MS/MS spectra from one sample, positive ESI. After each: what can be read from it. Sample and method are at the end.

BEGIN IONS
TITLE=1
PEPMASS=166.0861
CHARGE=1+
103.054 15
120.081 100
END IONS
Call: Neutral formula C9H11NO2 ([M+H]+); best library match Phenylalanine, SMILES NC(Cc1ccccc1)C(=O)O. No standard was run, so an isomer is possible. RT 16.7 min. CE 50.
Annotated peaks: 120.081: C8H10N+ loss of CH2O2; 103.054: C8H7+ loss of CH5NO2

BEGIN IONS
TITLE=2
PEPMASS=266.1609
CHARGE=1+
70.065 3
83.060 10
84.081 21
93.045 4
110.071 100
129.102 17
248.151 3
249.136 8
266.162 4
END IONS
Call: Composition C12H20N5O2+; not identified further. RT 16.7 min. CE 50.
Annotated peaks: 266.162: C12H20N5O2+ (precursor); 129.102: C6H13N2O+; 110.071: C5H8N3+; 84.081: C5H10N+; 83.060: C4H7N2+

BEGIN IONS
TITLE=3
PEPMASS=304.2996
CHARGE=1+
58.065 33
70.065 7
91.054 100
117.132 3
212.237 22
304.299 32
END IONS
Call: Composition C21H38N+; not identified further. RT 16.7 min. CE 50.
Annotated peaks: 304.299: C21H38N+ (precursor); 212.237: C14H30N+ loss of C7H8; 91.054: C7H7+; 70.065: C4H8N+; 58.065: C3H8N+

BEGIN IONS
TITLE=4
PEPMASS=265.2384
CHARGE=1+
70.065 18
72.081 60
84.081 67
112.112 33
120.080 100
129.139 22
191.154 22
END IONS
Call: Best ion formula, uncertain: C15H29N4+. RT 16.7 min. CE 50.
Annotated peaks: 191.154: C12H19N2+ loss of C3H10N2; 129.139: C7H17N2+; 120.080: C8H10N+; 112.112: C7H14N+; 84.081: C5H10N+; 72.081: C4H10N+; 70.065: C4H8N+

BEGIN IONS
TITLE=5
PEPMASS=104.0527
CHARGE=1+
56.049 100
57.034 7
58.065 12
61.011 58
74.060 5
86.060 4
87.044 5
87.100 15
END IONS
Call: Composition C4H10NS+; not identified further. Possibly formed in the source. RT 16.7 min. CE 50.
Annotated peaks: 61.011: C2H5S+ loss of C2H5N; 58.065: C3H8N+ loss of CH2S; 56.049: C3H6N+ loss of CH4S

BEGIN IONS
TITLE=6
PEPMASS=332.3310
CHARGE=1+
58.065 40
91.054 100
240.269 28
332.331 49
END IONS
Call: Benzyl-dimethyl-tetradecylammonium, CCCCCCCCCCCCCC[N+](C)(C)Cc1ccccc1 or a close isomer (C23H42N, [M]+). RT 16.7 min. CE 50.
Annotated peaks: 332.331: C23H42N+ (precursor); 240.269: C16H34N+ loss of C7H8; 91.054: C7H7+; 58.065: C3H8N+
Chance of each structure for C23H42N [M]+: Benzyl-dimethyl-tetradecylammonium, CCCCCCCCCCCCCC[N+](C)(C)Cc1ccccc1 (0.97); not listed (0.03)

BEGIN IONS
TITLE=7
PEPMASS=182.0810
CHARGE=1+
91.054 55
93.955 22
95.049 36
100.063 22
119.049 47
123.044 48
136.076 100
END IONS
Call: Level 2: Tyrosine | C9H11NO3 | [M+H]+ | NC(Cc1ccc(O)cc1)C(=O)O. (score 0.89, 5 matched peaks). RT 16.7 min. CE 50.
Annotated peaks: 136.076: C8H10NO+ tyrosine immonium; 123.044: C7H7O2+ loss of C2H5NO; 119.049: C8H7O+ loss of CH5NO2; 95.049: C6H7O+ (*c1ccc(O)cc1); 91.054: C7H7+ benzyl/tropylium

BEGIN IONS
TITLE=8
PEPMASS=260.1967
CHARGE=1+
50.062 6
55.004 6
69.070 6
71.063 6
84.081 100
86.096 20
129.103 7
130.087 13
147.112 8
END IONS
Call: C12H25N3O3, [M+H]+: H-Lys-Leu-OH or an isomer (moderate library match). CC(C)CC(NC(=O)C(N)CCCCN)C(=O)O Ambiguous: Lysyl-Isoleucine (CCC(C)C(NC(=O)C(N)CCCCN)C(=O)O) fits too. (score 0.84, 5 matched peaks). RT 16.7 min. CE 50.
Annotated peaks: 147.112: C6H15N2O2+; 130.087: C6H12NO2+; 129.103: C6H13N2O+; 86.096: C5H12N+; 84.081: C5H10N+

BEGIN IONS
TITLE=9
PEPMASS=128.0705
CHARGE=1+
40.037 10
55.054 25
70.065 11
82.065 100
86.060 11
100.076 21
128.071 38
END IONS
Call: Composition C6H10NO2+; not identified further. RT 16.7 min. CE 50.
Annotated peaks: 128.071: C6H10NO2+ (precursor); 100.076: C5H10NO+ loss of CO; 86.060: C4H8NO+ loss of C2H2O; 82.065: C5H8N+ loss of CH2O2; 70.065: C4H8N+ loss of C2H2O2; 55.054: C4H7+ loss of C2H3NO2

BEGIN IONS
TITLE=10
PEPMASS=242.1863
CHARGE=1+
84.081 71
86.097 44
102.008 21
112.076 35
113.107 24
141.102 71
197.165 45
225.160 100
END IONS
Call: Likely formula C12H23N3O2 ([M+H]+, ion C12H24N3O2+). RT 16.7 min. CE 50.
Annotated peaks: 225.160: C12H21N2O2+ loss of NH3; 197.165: C11H21N2O+ loss of CH3NO; 141.102: C7H13N2O+; 113.107: C6H13N2+; 112.076: C6H10NO+; 86.097: C5H12N+; 84.081: C5H10N+
Chance of each structure for C12H23N3O2 [M+H]+: 3-(4-aminobutyl)-6-(2-methylpropyl)piperazine-2,5-dione, CC(C)CC1NC(=O)C(CCCCN)NC1=O (0.29); 3-(4-aminobutyl)-6-[(2S)-butan-2-yl]piperazine-2,5-dione, CCC(C)C1NC(=O)C(CCCCN)NC1=O (in silico) (0.10); not listed (0.61)

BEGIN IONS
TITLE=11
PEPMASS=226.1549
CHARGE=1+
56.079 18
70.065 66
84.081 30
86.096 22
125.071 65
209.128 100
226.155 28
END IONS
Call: Likely formula C11H19N3O2 ([M+H]+, ion C11H20N3O2+). RT 16.7 min. CE 50.
Annotated peaks: 226.155: C11H20N3O2+ (precursor); 209.128: C11H17N2O2+ loss of NH3; 125.071: C6H9N2O+; 86.096: C5H12N+; 84.081: C5H10N+; 70.065: C4H8N+
Chance of each structure for C11H19N3O2 [M+H]+: NCCCCC1NC(=O)C2CCCN2C1=O (0.30); not listed (0.70)

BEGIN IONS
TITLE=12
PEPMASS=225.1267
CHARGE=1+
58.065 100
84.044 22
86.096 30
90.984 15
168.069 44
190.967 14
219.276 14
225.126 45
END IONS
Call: Composition C8H21N2O3S+; not identified further. RT 16.7 min. CE 50.
Annotated peaks: 225.126: C8H21N2O3S+ (precursor); 168.069: C5H14NO3S+ loss of C3H7N; 86.096: C5H12N+; 84.044: C4H6NO+; 58.065: C3H8N+
Chance of each structure for C8H21N2O3S [M]+: 3-aminopropyl-dimethyl-(3-sulfopropyl)azanium, C[N+](C)(CCCN)CCCS(=O)(=O)O (0.30); not listed (0.70)

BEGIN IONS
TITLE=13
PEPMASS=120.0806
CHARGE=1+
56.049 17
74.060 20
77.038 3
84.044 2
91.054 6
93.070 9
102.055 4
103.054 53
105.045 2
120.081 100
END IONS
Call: Composition C8H10N+; not identified further. Possibly formed in the source. RT 16.7 min. CE 50.
Annotated peaks: 120.081: C8H10N+ (precursor); 103.054: C8H7+ loss of NH3; 93.070: C7H9+ loss of HCN; 91.054: C7H7+ loss of CH3N; 77.038: C6H5+ loss of C2H5N; 56.049: C3H6N+ loss of C5H4

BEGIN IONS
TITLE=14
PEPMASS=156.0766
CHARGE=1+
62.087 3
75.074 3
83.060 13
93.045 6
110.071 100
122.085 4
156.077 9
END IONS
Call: Composition C6H10N3O2+; not identified further. Possibly formed in the source. RT 16.7 min. CE 50.
Annotated peaks: 156.077: C6H10N3O2+ (precursor); 110.071: C5H8N3+ loss of CH2O2; 93.045: C5H5N2+ loss of CH5NO2; 83.060: C4H7N2+ loss of C2H3NO2

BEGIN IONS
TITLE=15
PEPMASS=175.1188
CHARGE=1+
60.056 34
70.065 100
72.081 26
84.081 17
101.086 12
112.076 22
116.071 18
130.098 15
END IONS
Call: [M+H]+ of C6H14N4O2. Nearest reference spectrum Arginine, C(=O)(O)C(N)CCCNC(=N)N; the fit is partial, so an isomer is as likely. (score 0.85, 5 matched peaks). RT 16.7 min. CE 50.
Annotated peaks: 130.098: C5H12N3O+ loss of CH3NO; 116.071: C5H10NO2+ loss of CH5N3; 72.081: C4H10N+; 70.065: C4H8N+

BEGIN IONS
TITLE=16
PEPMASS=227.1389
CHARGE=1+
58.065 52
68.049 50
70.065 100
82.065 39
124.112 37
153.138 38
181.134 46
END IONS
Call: Likely formula C11H18N2O3 ([M+H]+, ion C11H19N2O3+). Class: Carboxylic acids and derivatives. RT 16.7 min. CE 50.
Annotated peaks: 181.134: C10H17N2O+ loss of CH2O2; 153.138: C9H17N2+ loss of C2H2O3; 124.112: C8H14N+; 82.065: C5H8N+; 70.065: C4H8N+; 68.049: C4H6N+; 58.065: C3H8N+

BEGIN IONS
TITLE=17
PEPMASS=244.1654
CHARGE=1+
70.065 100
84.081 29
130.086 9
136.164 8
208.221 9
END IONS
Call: Likely formula C11H21N3O3 ([M+H]+, ion C11H22N3O3+). RT 16.7 min. CE 50.
Annotated peaks: 130.086: C6H12NO2+; 84.081: C5H10N+; 70.065: C4H8N+
Chance of each structure for C11H21N3O3 [M+H]+: prolyllysine, NCCCCC(NC(=O)C1CCCN1)C(=O)O (0.15); N6-Prolyl-Lysine, NC(CCCCNC(=O)C1CCCN1)C(=O)O (0.05); not listed (0.80)

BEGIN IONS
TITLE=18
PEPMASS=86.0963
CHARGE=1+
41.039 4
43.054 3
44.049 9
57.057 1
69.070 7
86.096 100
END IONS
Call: Composition C5H12N+; not identified further. Possibly formed in the source. RT 16.7 min. CE 50.
Annotated peaks: 86.096: C5H12N+ (precursor); 69.070: C5H9+ loss of NH3; 44.049: C2H6N+ loss of C3H6; 43.054: C3H7+ loss of C2H5N; 41.039: C3H5+ loss of C2H7N

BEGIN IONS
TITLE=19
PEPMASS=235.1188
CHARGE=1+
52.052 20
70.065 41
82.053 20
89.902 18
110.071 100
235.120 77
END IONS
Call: [M+H]+ of C11H14N4O2: Cyclo(his-pro), O=C1C(Cc2cnc[nH]2)N=C(O)C2CCCN12. Class: Carboxylic acids and derivatives. RT 16.7 min. CE 50.
Annotated peaks: 235.120: C11H15N4O2+ (precursor); 110.071: C5H8N3+ histidine immonium; 70.065: C4H8N+ pyrrolinium (proline/pyrrolidine immonium)
Chance of each structure for C11H14N4O2 [M+H]+: Cyclo(his-pro), O=C1C(Cc2cnc[nH]2)N=C(O)C2CCCN12 (0.96); not listed (0.04)

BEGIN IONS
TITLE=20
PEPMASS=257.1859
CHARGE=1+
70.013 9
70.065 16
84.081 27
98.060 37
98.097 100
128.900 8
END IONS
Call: Composition C13H25N2O3+; not identified further. RT 16.7 min. CE 50.
Annotated peaks: 98.097: C6H12N+; 98.060: C5H8NO+; 84.081: C5H10N+; 70.065: C4H8N+

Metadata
Organism: Escherichia coli
Acquired on: Thermo Orbitrap Exploris 240
Sample: time: 4 h; strain: clinical isolate; material: culture supernatant; dose: 4x MIC
Title: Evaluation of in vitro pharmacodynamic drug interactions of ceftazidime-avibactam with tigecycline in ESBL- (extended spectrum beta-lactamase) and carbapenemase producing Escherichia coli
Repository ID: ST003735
